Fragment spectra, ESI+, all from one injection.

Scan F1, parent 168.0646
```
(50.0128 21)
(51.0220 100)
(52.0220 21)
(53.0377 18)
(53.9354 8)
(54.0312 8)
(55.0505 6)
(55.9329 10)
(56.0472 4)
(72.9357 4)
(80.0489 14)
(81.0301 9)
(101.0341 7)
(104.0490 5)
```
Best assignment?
Ion C8H10NO3+, likely [M+H]+ of C8H9NO3; structure open. Estimated probability 0.90. Retention time: 0.9 min.

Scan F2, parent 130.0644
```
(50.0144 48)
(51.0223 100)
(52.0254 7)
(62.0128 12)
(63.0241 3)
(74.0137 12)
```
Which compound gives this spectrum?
[M+H]+ of Quinoline (C9H7N); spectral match. c1ccc2ncccc2c1. Compound class: Quinolines and derivatives. Retention time: 1.0 min.

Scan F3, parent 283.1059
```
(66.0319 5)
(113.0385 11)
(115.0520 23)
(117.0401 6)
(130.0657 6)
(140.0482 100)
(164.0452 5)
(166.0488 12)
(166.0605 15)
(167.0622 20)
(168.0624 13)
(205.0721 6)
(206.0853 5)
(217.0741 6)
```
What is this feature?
Ion C16H15N2O3+, likely [M+H]+ of C16H14N2O3; structure open. Likely class: Harmala alkaloids. Estimated probability 0.92. Retention time: 1.0 min.
Chance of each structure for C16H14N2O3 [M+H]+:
- 0.06 COC(=O)CCC(=O)c1nccc2c1[nH]c1ccccc12 (in silico)
- 0.04 O=C(O)CCCC(=O)c1nccc2c1[nH]c1ccccc12 (in silico)
- 0.90 other

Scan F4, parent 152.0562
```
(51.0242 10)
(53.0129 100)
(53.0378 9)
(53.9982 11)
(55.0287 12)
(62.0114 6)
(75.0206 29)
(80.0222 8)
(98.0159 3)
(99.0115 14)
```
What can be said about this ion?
Composition C5H6N5O+; not identified further. Estimated probability 1.00. Retention time: 1.4 min.

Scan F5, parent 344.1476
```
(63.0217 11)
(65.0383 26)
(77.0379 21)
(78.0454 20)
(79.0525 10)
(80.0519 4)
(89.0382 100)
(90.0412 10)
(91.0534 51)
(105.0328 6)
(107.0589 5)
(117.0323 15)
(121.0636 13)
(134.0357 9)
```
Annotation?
Composition C19H22NO5+; not identified further. Likely class: Cinnamic acids and derivatives. Estimated probability 0.99. Retention time: 1.6 min.

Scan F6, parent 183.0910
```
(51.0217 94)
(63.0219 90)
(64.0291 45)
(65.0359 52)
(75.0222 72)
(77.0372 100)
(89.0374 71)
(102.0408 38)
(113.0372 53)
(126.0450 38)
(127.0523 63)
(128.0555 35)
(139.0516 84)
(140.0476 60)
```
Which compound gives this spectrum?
Ion C12H11N2+, likely [M+H]+ of C12H10N2; structure open. Estimated probability 0.97. Retention time: 1.7 min.
Chance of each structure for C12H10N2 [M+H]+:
- 0.07 5,10-dihydrophenazine, c1ccc2c(c1)Nc1ccccc1N2
- 0.05 9H-carbazol-3-amine, Nc1ccc2[nH]c3ccccc3c2c1
- 0.88 other

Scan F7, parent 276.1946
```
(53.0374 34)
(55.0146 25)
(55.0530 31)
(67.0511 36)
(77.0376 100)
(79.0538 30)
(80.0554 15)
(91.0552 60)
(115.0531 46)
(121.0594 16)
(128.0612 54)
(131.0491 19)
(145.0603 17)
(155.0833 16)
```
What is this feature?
Composition C17H26NO2+; not identified further. Estimated probability 1.00. Retention time: 2.3 min.

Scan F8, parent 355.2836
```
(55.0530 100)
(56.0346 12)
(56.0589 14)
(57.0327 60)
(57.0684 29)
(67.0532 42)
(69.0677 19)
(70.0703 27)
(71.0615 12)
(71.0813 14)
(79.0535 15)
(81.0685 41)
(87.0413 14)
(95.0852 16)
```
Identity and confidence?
Composition C21H39O4+; not identified further. Estimated probability 1.00. Retention time: 2.5 min.

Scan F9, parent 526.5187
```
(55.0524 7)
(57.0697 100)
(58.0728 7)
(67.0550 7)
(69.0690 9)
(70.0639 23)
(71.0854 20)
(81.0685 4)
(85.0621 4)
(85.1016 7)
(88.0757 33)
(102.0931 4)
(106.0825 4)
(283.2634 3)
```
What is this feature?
Composition C33H68NO3+; not identified further. Estimated probability 0.96. Retention time: 2.9 min.

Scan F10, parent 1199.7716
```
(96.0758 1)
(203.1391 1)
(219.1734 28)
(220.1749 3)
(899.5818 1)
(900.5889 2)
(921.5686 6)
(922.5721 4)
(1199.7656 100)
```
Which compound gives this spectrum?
[M+Na]+ of C73H108O12: Antioxidant 1010, CC(C)(C)c1cc(CCC(=O)OCC(COC(=O)CCc2cc(C(C)(C)C)c(O)c(C(C)(C)C)c2)(COC(=O)CCc2cc(C(C)(C)C)c(O)c(C(C)(C)C)c2)COC(=O)CCc2cc(C(C)(C)C)c(O)c(C(C)(C)C)c2)cc(C(C)(C)C)c1O. Estimated probability 0.91. Retention time: 3.4 min.
Chance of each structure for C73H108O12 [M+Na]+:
- 0.91 Antioxidant 1010, CC(C)(C)c1cc(CCC(=O)OCC(COC(=O)CCc2cc(C(C)(C)C)c(O)c(C(C)(C)C)c2)(COC(=O)CCc2cc(C(C)(C)C)c(O)c(C(C)(C)C)c2)COC(=O)CCc2cc(C(C)(C)C)c(O)c(C(C)(C)C)c2)cc(C(C)(C)C)c1O
- 0.09 other

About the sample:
Organism or sample type: Antarctic bacteria
Instrument: Agilent QTOF
Medium: YES
Treatment: sodium nitroprusside (SNP)
Data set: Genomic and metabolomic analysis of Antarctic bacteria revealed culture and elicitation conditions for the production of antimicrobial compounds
Tags: Metabolome, Antarctic, Bacteria
Repository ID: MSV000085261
